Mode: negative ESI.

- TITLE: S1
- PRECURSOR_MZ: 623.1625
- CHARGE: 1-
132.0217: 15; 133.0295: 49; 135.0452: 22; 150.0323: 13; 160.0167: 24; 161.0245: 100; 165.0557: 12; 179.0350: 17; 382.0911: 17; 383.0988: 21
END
C28H31O16-; most likely C28H32O16 as [M-H]-. No structure assigned. CE 27.5.

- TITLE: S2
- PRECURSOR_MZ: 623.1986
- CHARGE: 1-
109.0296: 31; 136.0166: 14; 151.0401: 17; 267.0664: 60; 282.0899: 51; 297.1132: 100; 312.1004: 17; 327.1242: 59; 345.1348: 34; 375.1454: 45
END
Assigned ions: 297.1132 C18H17O4-, 267.0664 C16H11O4-. C29H35O15-; most likely C29H36O15 as [M-H]-. No structure assigned. CE 27.5.

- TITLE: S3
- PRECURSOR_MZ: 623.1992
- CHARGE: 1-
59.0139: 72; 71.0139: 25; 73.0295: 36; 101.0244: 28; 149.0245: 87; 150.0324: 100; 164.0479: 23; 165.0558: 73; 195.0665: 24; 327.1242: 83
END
C29H35O15-; most likely C29H36O15 as [M-H]-. No structure assigned. CE 27.5.

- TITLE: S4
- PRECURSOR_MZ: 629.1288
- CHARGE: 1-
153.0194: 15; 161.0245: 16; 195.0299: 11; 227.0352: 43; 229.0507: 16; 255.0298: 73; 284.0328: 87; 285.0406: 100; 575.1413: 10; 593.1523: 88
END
Fragment formulas: 593.1523 C27H29O15-, 285.0406 C15H9O6-, 227.0352 C13H7O4-. Level 2: kaempferol-3-O-rutinoside | C27H30O15 | [M+Cl]- | c12cc(O)cc(O)c1c(=O)c(OC1OC(COC3OC(C)C(O)C(O)C3O)C(O)C(O)C1O)c(-c1ccc(O)cc1)o2 Isomers are not excluded. CE 27.5.

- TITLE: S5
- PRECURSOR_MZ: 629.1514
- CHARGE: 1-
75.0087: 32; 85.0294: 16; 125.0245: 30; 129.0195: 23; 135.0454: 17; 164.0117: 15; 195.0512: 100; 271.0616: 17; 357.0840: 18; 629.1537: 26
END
Peaks explained: 195.0512 C6H11O7-, 129.0195 C5H5O4-, 125.0245 C6H5O3-, 75.0087 C2H3O3-. Ion formula probably C30H29O15-. CE 27.5.

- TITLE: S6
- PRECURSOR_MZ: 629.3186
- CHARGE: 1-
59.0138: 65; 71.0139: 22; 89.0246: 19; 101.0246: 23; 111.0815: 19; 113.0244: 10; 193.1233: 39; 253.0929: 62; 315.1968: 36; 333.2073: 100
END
Fragments: 333.2073 C20H29O4-, 59.0138 C2H3O2-. The ion is C31H49O13-. CE 27.5.

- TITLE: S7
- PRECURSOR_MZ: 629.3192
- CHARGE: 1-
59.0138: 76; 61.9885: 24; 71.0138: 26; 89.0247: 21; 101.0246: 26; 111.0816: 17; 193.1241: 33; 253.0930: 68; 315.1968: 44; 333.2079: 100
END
Main product ions: 333.2079 C20H29O4-, 315.1968 C20H27O3-, 253.0930 C9H17O8-, 59.0138 C2H3O2-. The ion is C31H49O13-. CE 27.5.

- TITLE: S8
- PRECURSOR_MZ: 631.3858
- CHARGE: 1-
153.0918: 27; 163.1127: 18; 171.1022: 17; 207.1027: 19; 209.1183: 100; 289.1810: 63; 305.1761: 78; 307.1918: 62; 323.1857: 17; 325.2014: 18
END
Main product ions: 307.1918 C18H27O4-, 305.1761 C18H25O4-, 289.1810 C18H25O3-, 209.1183 C12H17O3-. C36H55O9-; most likely C36H56O9 as [M-H]-. No structure assigned. CE 27.5.

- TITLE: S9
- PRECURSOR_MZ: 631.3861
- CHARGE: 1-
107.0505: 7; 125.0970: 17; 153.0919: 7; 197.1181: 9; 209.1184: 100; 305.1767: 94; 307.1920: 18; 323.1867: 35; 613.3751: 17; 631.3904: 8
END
Assigned ions: 323.1867 C18H27O5-, 305.1767 C18H25O4-, 209.1184 C12H17O3-. C36H55O9-; most likely C36H56O9 as [M-H]-. No structure assigned. CE 27.5.

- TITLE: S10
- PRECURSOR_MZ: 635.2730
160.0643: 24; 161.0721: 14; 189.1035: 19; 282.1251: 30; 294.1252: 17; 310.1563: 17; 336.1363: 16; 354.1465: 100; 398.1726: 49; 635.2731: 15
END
Not annotated. CE 27.5.

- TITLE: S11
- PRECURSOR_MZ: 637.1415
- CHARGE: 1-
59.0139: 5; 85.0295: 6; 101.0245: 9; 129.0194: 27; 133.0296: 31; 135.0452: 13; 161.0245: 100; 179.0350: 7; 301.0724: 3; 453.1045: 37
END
Peaks explained: 453.1045 C20H21O12-, 161.0245 C9H5O3-, 133.0296 C8H5O2-, 129.0194 C5H5O4-. Ion formula probably C28H29O17-. CE 27.5.

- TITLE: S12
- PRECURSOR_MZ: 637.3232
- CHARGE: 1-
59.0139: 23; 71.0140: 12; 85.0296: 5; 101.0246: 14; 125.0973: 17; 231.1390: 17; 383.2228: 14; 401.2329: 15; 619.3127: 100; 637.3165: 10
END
Assigned ions: 619.3127 C33H47O11-, 59.0139 C2H3O2-. Ion formula probably C33H49O12-. CE 27.5.

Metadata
Organism listed for the study: Alsophila spinulosa
Acquired on: Q Exactive
Study: Reference metabolome of Alsophila spinulosa, several tissues, redundant spectra removed
